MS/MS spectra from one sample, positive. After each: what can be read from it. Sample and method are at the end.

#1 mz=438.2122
DOMINANT (50-100%):
389.1592 [C21H25O7+ (CH7NO lost)]	403.1751 [C22H27O7+ (H2O + NH3 lost)]	421.1844
MAJOR (15-50%):
88.0394	297.1488 [C19H21O3+]	325.1435 [C20H21O4+]	343.1544 [C20H23O5+ (C2H9NO3 lost)]	357.1696 [C21H25O5+ (CH7NO3 lost)]	361.1651 [C20H25O6+ (C2H7NO2 lost)]	371.1490 [C21H23O6+ (CH9NO2 lost)]	375.1803 [C21H27O6+ (CH5NO2 lost)]	385.1633	385.2021	403.2141
-> The ion is C22H32NO8+. Confidence 1.00. It comes off at 436 s.

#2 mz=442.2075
DOMINANT (50-100%):
155.1068 [C9H15O2+]
MAJOR (15-50%):
89.0598 [C4H9O2+]	117.0547 [C5H9O3+]	133.0859 [C6H13O3+]	287.1280	315.1224 [C18H19O5+]	329.1384 [C19H21O5+]	347.1487 [C19H23O6+ (C2H9NO3 lost)]	375.1431 [C20H23O7+ (CH9NO2 lost)]	379.1741	389.2003	393.1542 [C20H25O8+ (CH7NO lost)]	407.1623	407.2074
-> Ion C21H32NO9+, likely [M+NH4]+ of C21H28O9; structure open. Confidence 0.96. It comes off at 435 s.

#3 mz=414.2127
DOMINANT (50-100%):
273.1487 [C17H21O3+]	287.1278 [C17H19O4+]	301.1436 [C18H21O4+]	319.1540 [C18H23O5+ (C2H9NO3 lost)]	347.1489 [C19H23O6+ (CH9NO2 lost)]	365.1597 [C19H25O7+ (CH7NO lost)]	379.1749 [C20H27O7+ (H2O + NH3 lost)]
MAJOR (15-50%):
241.1230	259.1332	305.1384 [C17H21O5+]	333.1700 [C19H25O5+ (CH7NO3 lost)]	351.1805 [C19H27O6+ (CH5NO2 lost)]	361.1641 [C20H25O6+ (2 H2O + NH3 lost)]	397.1885
-> Ion C20H32NO8+, likely [M+NH4]+ of C20H28O8; structure open. Confidence 0.94. It comes off at 437 s.

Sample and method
Source given for the study: Ocean Environmental Samples
MS platform: Q Exactive
This injection: method: Q Exactive
Title: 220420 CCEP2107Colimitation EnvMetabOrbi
